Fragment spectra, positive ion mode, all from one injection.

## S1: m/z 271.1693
81.0701 | 9.34 C6H9+
105.0699 | 7.93 C8H9+
107.0856 | 7.13 C8H11+
119.0492 | 28.30 C8H7O+
119.0857 | 7.21 C9H11+
133.1013 | 7.66 C10H13+
143.0857 | 6.46 C11H11+
147.1168 | 8.39 C11H15+
173.0962 | 6.77 C12H13O+ (C6H10O lost)
185.0961 | 8.65 C13H13O+ (C5H10O lost)
197.0965 | 7.66 C14H13O+ (C4H10O lost)
215.1068 | 68.21 C14H15O2+ (C4H8 lost)
253.1592 | 55.22 C18H21O+ (H2O lost)
271.1694 | 100.00 precursor
Assignment: Ion formula C18H23O2+; adduct and structure open. Elutes at 7.4 min.

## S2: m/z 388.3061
85.0286 | 100.00 C4H5O2+
95.0856 | 4.92 C7H11+
99.0441 | 5.23 C5H7O2+
107.0858 | 4.54 C8H11+
109.1014 | 5.24 C8H13+
121.1013 | 5.73 C9H13+
135.0805 | 4.01 C9H11O+
311.2216 | 12.10 C18H31O4+ (C3H11NO lost)
388.3065 | 83.40 precursor
Assignment: acylcarnitine; CAR 14:0;O; C21H41NO5; [M+H]+. Elutes at 7.4 min.

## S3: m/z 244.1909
81.0700 | 9.37 C6H9+
83.0856 | 7.73 C6H11+
95.0855 | 8.44 C7H11+
97.1012 | 5.38 C7H13+
107.0855 | 7.64 C8H11+
121.1011 | 6.61 C9H13+
163.1481 | 16.94 C12H19+ (CH7NO3 lost)
173.1325 | 5.26 C13H17+ (H9NO3 lost)
180.1746 | 35.50 C12H22N+ (CH2O2 + H2O lost)
181.1586 | 6.24 C12H21O+ (CH5NO2 lost)
198.1851 | 5.29 C12H24NO+ (CH2O2 lost)
208.1695 | 15.39 C13H22NO+ (2 H2O lost)
226.1801 | 100.00 C13H24NO2+ (H2O lost)
Assignment: C13H26NO3+; most likely C13H25NO3 as [M+H]+. No structure assigned. Class: Fatty Acyls. Elutes at 7.4 min.
Possible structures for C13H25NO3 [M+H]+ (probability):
- 13-amino-13-oxotridecanoic acid, NC(=O)CCCCCCCCCCCC(=O)O (in silico) 21%
- none of these 79%

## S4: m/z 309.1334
151.0754 | 24.98 C9H11O2+
195.1016 | 43.02 C11H15O3+
197.0809 | 64.36 C10H13O4+
199.0754 | 48.51 C13H11O2+
203.1067 | 25.27 C13H15O2+
217.0862 | 48.34 C13H13O3+ (C3H8O3 lost)
227.0703 | 25.49 C14H11O3+ (C2H10O3 lost)
231.1018 | 100.00 C14H15O3+ (C2H6O3 lost)
247.0966 | 22.94 C14H15O4+ (C2H6O2 lost)
259.0967 | 46.24 C15H15O4+ (CH6O2 lost)
263.1280 | 48.41 C15H19O4+ (CH2O2 lost)
291.1229 | 59.03 C16H19O5+ (H2O lost)
291.1955 | 28.34
309.1332 | 22.30 precursor
Assignment: C16H21O6+; most likely C16H20O6 as [M+H]+. No structure assigned. Class: Prenol lipids. Elutes at 7.4 min.
Possible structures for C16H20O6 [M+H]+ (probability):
- COC1=C(OC)C(=O)C(CCC2(C)CCC(=O)O2)=C(C)C1=O 30%
- COC1=C(OC)C(=O)C(CC=C(C)CCC(=O)O)=C(C)C1=O 17%
- COCC12C(=O)C(OC)=CC(=O)C1CC=C(C)C2CC(=O)O 9%
- C=CCC1=C(C(C)(C)CC(=O)O)C(=O)C(OC)=C(OC)C1=O 4%
- none of these 40%

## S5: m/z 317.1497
85.0285 | 5.42 C4H5O2+
95.0856 | 5.35 C7H11+
107.0856 | 5.88 C8H11+
119.0856 | 6.42 C9H11+
121.1012 | 6.17 C9H13+
152.0705 | 6.63 C8H10NO2+
167.1066 | 6.59 C10H15O2+
229.1339 | 100.00 C14H17N2O+ (C3H4O3 lost)
255.1500 | 14.25 C16H19N2O+ (CH2O3 lost)
257.1290 | 45.07 C15H17N2O2+ (C2H4O2 lost)
271.1444 | 41.99 C16H19N2O2+ (CH2O2 lost)
289.1547 | 56.93 C16H21N2O3+ (CO lost)
299.1389 | 38.21 C17H19N2O3+ (H2O lost)
299.2014 | 5.38
Assignment: Ion formula C17H21N2O4+; adduct and structure open. Elutes at 7.4 min.

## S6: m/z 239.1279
93.0699 | 7.26 C7H9+
105.0335 | 100.00 C7H5O+
107.0855 | 12.76 C8H11+
133.1013 | 15.70 C10H13+
135.1168 | 10.94 C10H15+
137.0962 | 7.50 C9H13O+
151.0755 | 10.46 C9H11O2+ (C4H8O2 lost)
161.0963 | 16.43 C11H13O+ (C2H6O3 lost)
163.0755 | 88.82 C10H11O2+ (C3H8O2 lost)
177.0911 | 36.74 C11H13O2+ (C2H6O2 lost)
179.1067 | 45.14 C11H15O2+ (C2H4O2 lost)
221.1174 | 45.29 C13H17O3+ (H2O lost)
221.1505 | 6.73
239.1273 | 24.30 precursor
Assignment: C13H19O4+; most likely C13H18O4 as [M+H]+. No structure assigned. Elutes at 7.4 min.

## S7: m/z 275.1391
111.0441 | 19.68 C6H7O2+
115.0754 | 19.81 C6H11O2+
129.0547 | 11.04 C6H9O3+
129.0910 | 11.72 C7H13O2+
138.0550 | 11.19 C7H8NO2+
140.0706 | 58.69 C7H10NO2+
143.0703 | 18.25 C7H11O3+
161.0812 | 19.81
188.0707 | 11.64 C11H10NO2+ (C4H9NO lost)
202.0863 | 14.58 C12H12NO2+ (C3H7NO lost)
229.1330 | 17.70 C14H17N2O+ (CH2O2 lost)
230.1178 | 31.57 C14H16NO2+ (CH3NO lost)
247.1811 | 22.47
258.1126 | 100.00 C15H16NO3+ (NH3 lost)
Assignment: Tentative composition C15H19N2O3+. Elutes at 7.5 min.

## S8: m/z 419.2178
111.0441 | 5.96 C6H7O2+
129.0546 | 6.96 C6H9O3+
135.0805 | 22.44 C9H11O+
147.0652 | 4.65 C6H11O4+
147.0804 | 4.07 C10H11O+
161.0962 | 6.01 C11H13O+
173.0963 | 17.35 C12H13O+
201.1121 | 7.75 C10H17O4+
202.1154 | 4.20
209.1172 | 25.29 C12H17O3+
234.1127 | 100.00 C13H16NO3+
Assignment: C22H31N2O6+; most likely C22H27NO6 as [M+NH4]+. No structure assigned. Class: Benzene and substituted derivatives. Elutes at 7.5 min.
Possible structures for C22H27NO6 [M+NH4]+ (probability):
- CC(C)(c1ccc(OCC(O)CO)cc1)c1ccc(OCC2CNC(=O)O2)cc1 (in silico) 19%
- none of these 81%

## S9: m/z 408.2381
131.0856 | 18.85 C10H11+
211.1482 | 38.65 C16H19+
213.1639 | 13.13 C16H21+
255.1744 | 23.03 C18H23O+
273.1851 | 61.87 C18H25O2+
327.1589 | 11.98 C20H23O4+ (C2H11NO2 lost)
345.1693 | 13.43 C20H25O5+ (C2H9NO lost)
345.2069 | 17.57 C21H29O4+ (CH5NO2 lost)
347.2219 | 100.00 C21H31O4+ (CH3NO2 lost)
355.1911 | 11.90 C22H27O4+ (2 H2O + NH3 lost)
373.1638 | 20.67
373.2021 | 22.08 C22H29O5+ (H2O + NH3 lost)
391.1744 | 21.51
391.2132 | 15.65
Assignment: C22H34NO6+; most likely C22H30O6 as [M+NH4]+. No structure assigned. Elutes at 7.5 min.

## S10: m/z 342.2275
83.0494 | 6.13 C5H7O+
95.0856 | 5.20 C7H11+
116.1071 | 7.51 C6H14NO+
196.1696 | 8.42 C12H22NO+
214.1802 | 100.00 C12H24NO2+
226.1439 | 18.13 C12H20NO3+
229.1228 | 6.33 C15H17O2+
244.1546 | 6.85 C12H22NO4+ (C6H10O lost)
247.1330 | 8.48 C15H19O3+ (C3H13NO2 lost)
279.1593 | 5.40 C16H23O4+ (C2H9NO lost)
289.1795 | 5.33 C18H25O3+ (2 H2O + NH3 lost)
307.1537 | 10.31
307.1903 | 6.34 C18H27O4+ (H2O + NH3 lost)
325.1644 | 7.12
Assignment: Tentative composition C18H32NO5+. Elutes at 7.5 min.

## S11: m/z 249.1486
79.0544 | 8.61 C6H7+
81.0701 | 14.61 C6H9+
107.0856 | 19.60 C8H11+
109.0649 | 9.44 C7H9O+
111.0441 | 9.39 C6H7O2+
119.0856 | 10.17 C9H11+
133.1012 | 8.49 C10H13+
137.0598 | 100.00 C8H9O2+
185.1326 | 12.61 C14H17+ (CH2O2 + H2O lost)
189.1274 | 11.44 C13H17O+ (C2H4O2 lost)
203.1432 | 14.67 C14H19O+ (CH2O2 lost)
213.1275 | 10.85 C15H17O+ (2 H2O lost)
231.1380 | 15.33 C15H19O2+ (H2O lost)
249.1483 | 33.79 precursor
Assignment: Ion formula C15H21O3+; adduct and structure open. Elutes at 7.5 min.

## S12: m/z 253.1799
95.0856 | 22.05 C7H11+
105.0700 | 22.45 C8H9+
119.0856 | 40.48 C9H11+
121.1012 | 21.08 C9H13+
133.1013 | 37.79 C10H13+
143.0857 | 25.00
147.1169 | 36.84 C11H15+
157.1014 | 39.01 C12H13+ (C3H12O3 lost)
159.1170 | 100.00 C12H15+ (C3H10O3 lost)
161.0963 | 22.33
173.1326 | 86.67 C13H17+ (C2H8O3 lost)
199.1482 | 51.22 C15H19+ (3 H2O lost)
217.1589 | 50.49 C15H21O+ (2 H2O lost)
235.1693 | 44.48 C15H23O2+ (H2O lost)
Assignment: C15H25O3+; most likely C15H24O3 as [M+H]+. No structure assigned. Elutes at 7.5 min.

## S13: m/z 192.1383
100.0757 | 14.56 C5H10NO+ (C7H8 lost)
119.0492 | 79.74 C8H7O+ (C4H11N lost)
192.1383 | 100.00 precursor
Assignment: Best structure, with high confidence: DEET, CCN(CC)C(=O)c1cccc(C)c1 (C12H17NO, [M+H]+). Class: Benzene and substituted derivatives. Elutes at 7.5 min.
Possible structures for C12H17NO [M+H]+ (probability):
- DEET, CCN(CC)C(=O)c1cccc(C)c1 94%
- none of these 6%

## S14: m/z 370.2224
119.0856 | 5.85 C9H11+
187.1119 | 6.55 C13H15O+
205.1225 | 12.49 C13H17O2+
215.1068 | 5.95
233.1175 | 15.08
251.1278 | 8.73 C14H19O4+
271.1693 | 8.64 C18H23O2+ (CH9NO4 lost)
289.1796 | 12.72 C18H25O3+ (CH7NO3 lost)
307.1901 | 7.98 C18H27O4+ (CH5NO2 lost)
317.1747 | 14.14 C19H25O4+ (2 H2O + NH3 lost)
335.1495 | 7.04
335.1854 | 100.00 C19H27O5+ (H2O + NH3 lost)
353.1585 | 6.42
353.1962 | 14.25 C19H29O6+ (NH3 lost)
Assignment: C19H32NO6+; most likely C19H28O6 as [M+NH4]+. No structure assigned. Elutes at 7.5 min.

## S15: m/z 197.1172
91.0543 | 15.16 C7H7+
93.0699 | 41.28 C7H9+
95.0492 | 16.32 C6H7O+
95.0856 | 14.28 C7H11+
103.0754 | 35.60 C5H11O2+ (C6H6O lost)
109.1012 | 13.56 C8H13+ (C3H4O3 lost)
119.0856 | 14.55 C9H11+ (C2H6O3 lost)
121.0648 | 100.00 C8H9O+ (C3H8O2 lost)
133.1013 | 11.71 C10H13+ (CH2O2 + H2O lost)
135.1169 | 10.72 C10H15+ (CH2O3 lost)
137.0961 | 23.71 C9H13O+ (C2H4O2 lost)
165.0911 | 21.37 C10H13O2+ (CH4O lost)
179.1067 | 20.08 C11H15O2+ (H2O lost)
197.1172 | 23.89 precursor
Assignment: Ion formula C11H17O3+; adduct and structure open. Elutes at 7.5 min.

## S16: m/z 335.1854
81.0701 | 37.52 C6H9+
95.0856 | 42.16 C7H11+
107.0856 | 44.56 C8H11+
109.1013 | 35.35 C8H13+
119.0856 | 48.93 C9H11+
121.1012 | 49.71 C9H13+
133.1012 | 43.31 C10H13+
135.0804 | 38.11 C9H11O+
145.1013 | 39.14 C11H13+
159.1169 | 35.35 C12H15+
271.1696 | 48.97 C18H23O2+ (CH2O2 + H2O lost)
299.1646 | 53.52 C19H23O3+ (2 H2O lost)
317.1750 | 76.76 C19H25O4+ (H2O lost)
335.1852 | 100.00 precursor
Assignment: Ion formula C19H27O5+; adduct and structure open. Elutes at 7.5 min.

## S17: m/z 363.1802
107.0856 | 36.47 C8H11+
119.0856 | 33.23 C9H11+
121.1012 | 30.74 C9H13+
133.1013 | 27.56 C10H13+
151.0753 | 29.88 C9H11O2+
159.1169 | 28.86 C12H15+
197.0806 | 26.90 C10H13O4+
285.1489 | 29.49 C18H21O3+ (C2H6O3 lost)
299.1642 | 45.07 C19H23O3+ (CH2O2 + H2O lost)
317.1750 | 26.22 C19H25O4+ (CH2O2 lost)
327.1592 | 34.96 C20H23O4+ (2 H2O lost)
345.1695 | 69.97 C20H25O5+ (H2O lost)
345.2071 | 39.36
363.1793 | 100.00 precursor
Assignment: C20H27O6+; most likely C20H26O6 as [M+H]+. No structure assigned. Elutes at 7.5 min.

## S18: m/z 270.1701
107.0855 | 30.41 C8H11+
133.1012 | 26.62 C10H13+
147.1165 | 32.18 C11H15+
149.0598 | 70.61
170.1178 | 43.04 C9H16NO2+
189.1275 | 61.21 C13H17O+ (CH7NO3 lost)
193.1224 | 25.77 C12H17O2+ (C2H7NO2 lost)
206.1534 | 39.02 C13H20NO+ (CH2O2 + H2O lost)
207.1380 | 93.93 C13H19O2+ (CH5NO2 lost)
217.1225 | 63.47 C14H17O2+ (2 H2O + NH3 lost)
224.1646 | 66.69 C13H22NO2+ (CH2O2 lost)
235.1330 | 100.00 C14H19O3+ (H2O + NH3 lost)
235.1688 | 33.88
253.1437 | 93.28 C14H21O4+ (NH3 lost)
Assignment: Ion formula C14H24NO4+; adduct and structure open. Elutes at 7.6 min.

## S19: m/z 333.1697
95.0855 | 13.95 C7H11+
107.0855 | 14.59 C8H11+
109.0649 | 15.99 C7H9O+
113.0233 | 24.02 C5H5O3+
119.0856 | 13.56 C9H11+
121.1012 | 15.72 C9H13+
123.0805 | 18.81 C8H11O+
145.1013 | 14.05 C11H13+
159.1172 | 13.65 C12H15+
283.1078 | 24.19
297.1495 | 20.04 C19H21O3+ (2 H2O lost)
315.1599 | 100.00 C19H23O4+ (H2O lost)
315.1963 | 18.31
333.1698 | 53.66 precursor
Assignment: Ion formula C19H25O5+; adduct and structure open. Elutes at 7.6 min.

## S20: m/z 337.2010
97.0284 | 32.40 C5H5O2+
129.0546 | 5.24 C6H9O3+
151.0754 | 33.06 C9H11O2+
175.1118 | 6.58 C12H15O+
189.1274 | 12.01 C13H17O+
191.1431 | 5.00 C13H19O+
207.1380 | 17.37 C13H19O2+
217.1225 | 4.71 C14H17O2+
235.1330 | 100.00 C14H19O3+
305.1746 | 9.50 C18H25O4+ (CH4O lost)
319.1905 | 4.45 C19H27O4+ (H2O lost)
337.2010 | 89.06 precursor
Assignment: C19H29O5+; most likely C19H28O5 as [M+H]+. No structure assigned. Elutes at 7.6 min.

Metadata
Source given for the study: environmental samples
Instrument: Q Exactive
Study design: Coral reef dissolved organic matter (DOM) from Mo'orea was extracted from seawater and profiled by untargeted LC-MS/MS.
Setting: coral reef, Mo'orea
Method: Q Exactive LC-MS/MS, PPL extract
Material: seawater DOM (PPL extract)
Title: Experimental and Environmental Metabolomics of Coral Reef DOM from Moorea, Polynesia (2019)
